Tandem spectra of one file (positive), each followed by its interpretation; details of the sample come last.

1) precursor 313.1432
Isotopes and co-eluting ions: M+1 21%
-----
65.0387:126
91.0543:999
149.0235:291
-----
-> Composition C19H21O4+; not identified further. Class: Benzene and substituted derivatives. RT = 363 s CE 57.
Peak assignments: 65.0387 C5H5+; 91.0543 C7H7+; 149.0235 C8H5O3+

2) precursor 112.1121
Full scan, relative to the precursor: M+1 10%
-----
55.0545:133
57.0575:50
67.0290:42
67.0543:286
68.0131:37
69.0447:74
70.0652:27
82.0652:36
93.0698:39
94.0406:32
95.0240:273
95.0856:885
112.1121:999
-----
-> Composition C7H14N+; not identified further. RT = 354 s CE 57.
Peak assignments: 55.0545 C4H7+ (loss of C3H7N); 67.0543 C5H7+ (loss of C2H7N); 82.0652 C5H8N+ (loss of C2H6); 95.0856 C7H11+ (loss of NH3); 112.1121 C7H14N+ precursor

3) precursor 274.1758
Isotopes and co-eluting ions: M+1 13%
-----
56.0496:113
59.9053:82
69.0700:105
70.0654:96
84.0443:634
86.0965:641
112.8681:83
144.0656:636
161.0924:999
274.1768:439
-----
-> C12H24N3O4+; most likely C12H23N3O4 as [M+H]+. No structure assigned. Class: Carboxylic acids and derivatives. RT = 356 s CE 57.
Peak assignments: 56.0496 C3H6N+; 69.0700 C5H9+; 70.0654 C4H8N+; 84.0443 C4H6NO+; 86.0965 C5H12N+; 144.0656 C6H10NO3+; 161.0924 C6H13N2O3+; 274.1768 C12H24N3O4+ precursor
Chance of each structure for C12H23N3O4 [M+H]+: COC(=O)C(CCC(N)=O)NC(=O)C(N)CC(C)C (in silico) (0.13); CCC(C)C(N)C(=O)NC(CCC(N)=O)C(=O)OC (in silico) (0.05); none of these (0.82)

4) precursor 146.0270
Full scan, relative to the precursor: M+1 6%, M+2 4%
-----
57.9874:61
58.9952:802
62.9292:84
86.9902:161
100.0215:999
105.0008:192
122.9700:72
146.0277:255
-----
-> Composition C5H8NO2S+; not identified further. Class: Carboxylic acids and derivatives. RT = 359 s CE 57.
Peak assignments: 58.9952 C2H3S+ (loss of C3H5NO2); 86.9902 C3H3OS+ (loss of C2H5NO); 100.0215 C4H6NS+ (loss of CH2O2); 105.0008 C3H5O2S+ (loss of C2H3N); 146.0277 C5H8NO2S+ precursor

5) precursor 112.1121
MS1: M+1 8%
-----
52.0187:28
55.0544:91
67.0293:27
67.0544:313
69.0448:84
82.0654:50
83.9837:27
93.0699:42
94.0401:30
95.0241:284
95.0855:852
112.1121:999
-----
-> Composition C7H14N+; not identified further. RT = 358 s CE 57.
Peak assignments: 55.0544 C4H7+ (loss of C3H7N); 67.0544 C5H7+ (loss of C2H7N); 82.0654 C5H8N+ (loss of C2H6); 95.0855 C7H11+ (loss of NH3); 112.1121 C7H14N+ precursor

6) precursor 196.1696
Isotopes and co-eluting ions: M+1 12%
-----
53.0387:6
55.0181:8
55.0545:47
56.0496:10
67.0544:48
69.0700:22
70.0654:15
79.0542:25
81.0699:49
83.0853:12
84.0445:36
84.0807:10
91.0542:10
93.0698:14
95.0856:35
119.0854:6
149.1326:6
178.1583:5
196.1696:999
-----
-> Composition C12H22NO+; not identified further. RT = 362 s CE 57.
Peak assignments: 53.0387 C4H5+; 55.0181 C3H3O+; 55.0545 C4H7+; 56.0496 C3H6N+; 67.0544 C5H7+; 69.0700 C5H9+; 70.0654 C4H8N+; 79.0542 C6H7+; 81.0699 C6H9+; 83.0853 C6H11+; 84.0445 C4H6NO+; 84.0807 C5H10N+; 91.0542 C7H7+; 93.0698 C7H9+; 95.0856 C7H11+; 119.0854 C9H11+ (loss of C3H11NO); 149.1326 C11H17+ (loss of CH5NO); 178.1583 C12H20N+ (loss of H2O); 196.1696 C12H22NO+ precursor

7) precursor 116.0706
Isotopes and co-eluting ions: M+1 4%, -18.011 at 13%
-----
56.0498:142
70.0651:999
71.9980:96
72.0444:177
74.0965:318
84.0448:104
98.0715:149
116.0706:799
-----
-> Composition C5H10NO2+; not identified further. Class: Carboxylic acids and derivatives. Possibly formed in the source. RT = 360 s CE 57.
Peak assignments: 56.0498 C3H6N+ (loss of C2H4O2); 70.0651 C4H8N+ (loss of CH2O2); 72.0444 C3H6NO+ (loss of C2H4O); 84.0448 C4H6NO+ (loss of CH4O); 116.0706 C5H10NO2+ precursor

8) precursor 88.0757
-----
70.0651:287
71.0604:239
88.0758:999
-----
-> Composition C4H10NO+; not identified further. Possibly formed in the source. RT = 357 s CE 57.
Peak assignments: 70.0651 C4H8N+ (loss of H2O); 88.0758 C4H10NO+ precursor

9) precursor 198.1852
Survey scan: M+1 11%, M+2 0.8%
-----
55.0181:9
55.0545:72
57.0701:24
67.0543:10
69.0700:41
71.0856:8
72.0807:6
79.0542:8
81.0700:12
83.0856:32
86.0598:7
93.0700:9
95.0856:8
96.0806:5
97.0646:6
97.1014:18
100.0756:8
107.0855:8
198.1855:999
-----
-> Composition C12H24NO+; not identified further. RT = 364 s CE 57.
Peak assignments: 55.0181 C3H3O+; 55.0545 C4H7+; 57.0701 C4H9+; 67.0543 C5H7+; 69.0700 C5H9+; 71.0856 C5H11+; 72.0807 C4H10N+; 79.0542 C6H7+; 81.0700 C6H9+; 83.0856 C6H11+; 86.0598 C4H8NO+; 93.0700 C7H9+; 95.0856 C7H11+; 96.0806 C6H10N+; 97.0646 C6H9O+; 97.1014 C7H13+; 100.0756 C5H10NO+ (loss of C7H14); 107.0855 C8H11+ (loss of C4H13NO); 198.1855 C12H24NO+ precursor
Chance of each structure: Azacyclotridecan-2-one, O=C1CCCCCCCCCCCN1 as [M+H]+ (0.46); 5-aminododecanoic acid, CCCCCCCC(N)CCCC(=O)O as [M+H-H2O]+ (0.03); none of these (0.51)

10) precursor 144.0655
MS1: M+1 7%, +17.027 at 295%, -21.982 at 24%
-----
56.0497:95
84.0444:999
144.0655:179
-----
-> Composition C6H10NO3+; not identified further. Class: Carboxylic acids and derivatives. RT = 359 s CE 57.
Peak assignments: 56.0497 C3H6N+ (loss of C3H4O3); 84.0444 C4H6NO+ (loss of C2H4O2); 144.0655 C6H10NO3+ precursor

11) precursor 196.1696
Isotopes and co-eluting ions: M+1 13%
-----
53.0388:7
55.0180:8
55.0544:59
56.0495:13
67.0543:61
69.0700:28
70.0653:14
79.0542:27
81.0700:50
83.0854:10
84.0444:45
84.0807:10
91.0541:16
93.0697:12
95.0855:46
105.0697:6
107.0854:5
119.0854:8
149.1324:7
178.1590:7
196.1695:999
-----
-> C12H22NO+; most likely C12H21NO as [M+H]+. No structure assigned. RT = 358 s CE 57.
Peak assignments: 53.0388 C4H5+; 55.0180 C3H3O+; 55.0544 C4H7+; 56.0495 C3H6N+; 67.0543 C5H7+; 69.0700 C5H9+; 70.0653 C4H8N+; 79.0542 C6H7+; 81.0700 C6H9+; 83.0854 C6H11+; 84.0444 C4H6NO+; 84.0807 C5H10N+; 91.0541 C7H7+; 93.0697 C7H9+; 95.0855 C7H11+; 105.0697 C8H9+ (loss of C4H13NO); 107.0854 C8H11+ (loss of C4H11NO); 119.0854 C9H11+ (loss of C3H11NO); 149.1324 C11H17+ (loss of CH5NO); 178.1590 C12H20N+ (loss of H2O); 196.1695 C12H22NO+ precursor
Chance of each structure for C12H21NO [M+H]+: 5-[(E)-oct-1-enyl]pyrrolidin-2-one, CCCCCCC=CC1CCC(=O)N1 (0.16); none of these (0.84)

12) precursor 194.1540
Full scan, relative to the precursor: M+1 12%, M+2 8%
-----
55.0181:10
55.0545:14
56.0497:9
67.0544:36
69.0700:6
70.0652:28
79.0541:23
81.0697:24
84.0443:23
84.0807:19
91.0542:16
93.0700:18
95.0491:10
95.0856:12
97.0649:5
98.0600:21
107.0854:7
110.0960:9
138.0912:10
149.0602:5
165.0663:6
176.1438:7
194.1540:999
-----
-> C12H20NO+; most likely C12H19NO as [M+H]+. No structure assigned. RT = 364 s CE 57.
Peak assignments: 55.0181 C3H3O+; 55.0545 C4H7+; 56.0497 C3H6N+; 67.0544 C5H7+; 69.0700 C5H9+; 70.0652 C4H8N+; 79.0541 C6H7+; 81.0697 C6H9+; 84.0443 C4H6NO+; 84.0807 C5H10N+; 91.0542 C7H7+; 93.0700 C7H9+; 95.0491 C6H7O+ (loss of C6H13N); 95.0856 C7H11+ (loss of C5H9NO); 97.0649 C6H9O+ (loss of C6H11N); 98.0600 C5H8NO+ (loss of C7H12); 107.0854 C8H11+ (loss of C4H9NO); 110.0960 C7H12N+ (loss of C5H8O); 138.0912 C8H12NO+ (loss of C4H8); 176.1438 C12H18N+ (loss of H2O); 194.1540 C12H20NO+ precursor
Chance of each structure for C12H19NO [M+H]+: 1-azatricyclo[7.3.1.05,13]tridecan-2-one, O=C1CCC2CCCC3CCCN1C32 (0.15); 4-methyl-9-azatricyclo[7.3.0.03,5]dodecan-8-one, CC1C2CCC(=O)N3CCCC3CC12 (0.06); C=CCC1CCCC(=O)N2CCCC12 (0.05); none of these (0.74)

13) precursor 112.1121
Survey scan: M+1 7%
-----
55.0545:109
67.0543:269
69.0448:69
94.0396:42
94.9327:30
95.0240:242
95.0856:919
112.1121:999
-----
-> Composition C7H14N+; not identified further. RT = 363 s CE 57.
Peak assignments: 55.0545 C4H7+ (loss of C3H7N); 67.0543 C5H7+ (loss of C2H7N); 95.0856 C7H11+ (loss of NH3); 112.1121 C7H14N+ precursor

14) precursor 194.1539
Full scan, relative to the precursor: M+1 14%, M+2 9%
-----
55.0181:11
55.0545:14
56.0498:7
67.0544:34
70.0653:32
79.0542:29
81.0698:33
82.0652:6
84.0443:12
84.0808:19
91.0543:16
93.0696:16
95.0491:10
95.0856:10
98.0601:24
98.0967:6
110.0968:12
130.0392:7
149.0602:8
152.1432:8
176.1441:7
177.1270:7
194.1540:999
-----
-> C12H20NO+; most likely C12H19NO as [M+H]+. No structure assigned. RT = 359 s CE 57.
Peak assignments: 55.0181 C3H3O+; 55.0545 C4H7+; 56.0498 C3H6N+; 67.0544 C5H7+; 70.0653 C4H8N+; 79.0542 C6H7+; 81.0698 C6H9+; 82.0652 C5H8N+; 84.0443 C4H6NO+; 84.0808 C5H10N+; 91.0543 C7H7+; 93.0696 C7H9+; 95.0491 C6H7O+ (loss of C6H13N); 95.0856 C7H11+ (loss of C5H9NO); 98.0601 C5H8NO+ (loss of C7H12); 98.0967 C6H12N+ (loss of C6H8O); 110.0968 C7H12N+ (loss of C5H8O); 152.1432 C10H18N+ (loss of C2H2O); 176.1441 C12H18N+ (loss of H2O); 177.1270 C12H17O+ (loss of NH3); 194.1540 C12H20NO+ precursor
Chance of each structure for C12H19NO [M+H]+: 1-azatricyclo[7.3.1.05,13]tridecan-2-one, O=C1CCC2CCCC3CCCN1C32 (0.15); 4-methyl-9-azatricyclo[7.3.0.03,5]dodecan-8-one, CC1C2CCC(=O)N3CCCC3CC12 (0.06); C=CCC1CCCC(=O)N2CCCC12 (0.05); none of these (0.74)

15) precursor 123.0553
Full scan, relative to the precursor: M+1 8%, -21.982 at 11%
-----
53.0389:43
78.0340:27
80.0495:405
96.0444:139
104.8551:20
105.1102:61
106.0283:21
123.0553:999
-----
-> Putatively Nicotinamide (C6H6N2O, [M+H]+): N=C(O)c1cccnc1 A positional isomer or stereoisomer could give the same spectrum. RT = 360 s CE 57.
Peak assignments: 53.0389 C4H5+ (loss of C2H2N2O); 78.0340 C5H4N+ (loss of CH3NO); 80.0495 C5H6N+ (loss of HNCO); 96.0444 C5H6NO+ (loss of HCN); 106.0283 C6H4NO+ (loss of NH3); 123.0553 C6H7N2O+ precursor

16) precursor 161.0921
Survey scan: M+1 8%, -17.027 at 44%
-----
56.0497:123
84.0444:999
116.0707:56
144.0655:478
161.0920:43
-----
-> Composition C6H13N2O3+; not identified further. Class: Carboxylic acids and derivatives. RT = 358 s CE 57.
Peak assignments: 56.0497 C3H6N+; 84.0444 C4H6NO+ (loss of C2H7NO2); 116.0707 C5H10NO2+ (loss of CH3NO); 144.0655 C6H10NO3+ (loss of NH3); 161.0920 C6H13N2O3+ precursor

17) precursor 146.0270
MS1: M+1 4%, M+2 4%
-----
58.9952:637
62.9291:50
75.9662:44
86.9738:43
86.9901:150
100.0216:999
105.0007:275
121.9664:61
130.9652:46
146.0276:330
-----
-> C5H8NO2S+; most likely C5H7NO2S as [M+H]+. No structure assigned. RT = 354 s CE 57.
Peak assignments: 58.9952 C2H3S+ (loss of C3H5NO2); 86.9901 C3H3OS+ (loss of C2H5NO); 100.0216 C4H6NS+ (loss of CH2O2); 105.0007 C3H5O2S+ (loss of C2H3N); 146.0276 C5H8NO2S+ precursor
Chance of each structure for C5H7NO2S [M+H]+: 2-methyl-4,5-dihydro-1,3-thiazole-4-carboxylic acid, CC1=NC(C(=O)O)CS1 (0.39); 5-methyl-2H-1,3-thiazole-5-carboxylic acid, CC1(C(=O)O)C=NCS1 (0.06); 2-methyl-5H-1,3-thiazole-2-carboxylic acid, CC1(C(=O)O)N=CCS1 (0.05); 3,6-dihydro-2H-1,4-thiazine-3-carboxylic acid, O=C(O)C1CSCC=N1 (0.05); none of these (0.45)

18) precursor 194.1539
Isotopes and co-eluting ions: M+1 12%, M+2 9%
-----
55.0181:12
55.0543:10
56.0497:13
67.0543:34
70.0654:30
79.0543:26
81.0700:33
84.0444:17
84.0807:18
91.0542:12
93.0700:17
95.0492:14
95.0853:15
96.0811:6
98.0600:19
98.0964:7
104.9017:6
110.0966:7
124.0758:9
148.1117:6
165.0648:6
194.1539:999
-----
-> C12H20NO+; most likely C12H19NO as [M+H]+. No structure assigned. RT = 355 s CE 57.
Peak assignments: 55.0181 C3H3O+; 55.0543 C4H7+; 56.0497 C3H6N+; 67.0543 C5H7+; 70.0654 C4H8N+; 79.0543 C6H7+; 81.0700 C6H9+; 84.0444 C4H6NO+; 84.0807 C5H10N+; 91.0542 C7H7+; 93.0700 C7H9+; 95.0492 C6H7O+ (loss of C6H13N); 95.0853 C7H11+ (loss of C5H9NO); 96.0811 C6H10N+ (loss of C6H10O); 98.0600 C5H8NO+ (loss of C7H12); 98.0964 C6H12N+ (loss of C6H8O); 110.0966 C7H12N+ (loss of C5H8O); 124.0758 C7H10NO+ (loss of C5H10); 148.1117 C10H14N+ (loss of C2H6O); 194.1539 C12H20NO+ precursor
Chance of each structure for C12H19NO [M+H]+: 1-azatricyclo[7.3.1.05,13]tridecan-2-one, O=C1CCC2CCCC3CCCN1C32 (0.15); 4-methyl-9-azatricyclo[7.3.0.03,5]dodecan-8-one, CC1C2CCC(=O)N3CCCC3CC12 (0.06); C=CCC1CCCC(=O)N2CCCC12 (0.05); none of these (0.74)

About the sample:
Source: Homo sapiens
MS platform: Thermo Q Exactive HF hybrid Orbitrap
Treatment: mock infection (DMEM only)
Time: 4 days
Material: A549 cells
Strain: A549
This injection: genotype: Human
Data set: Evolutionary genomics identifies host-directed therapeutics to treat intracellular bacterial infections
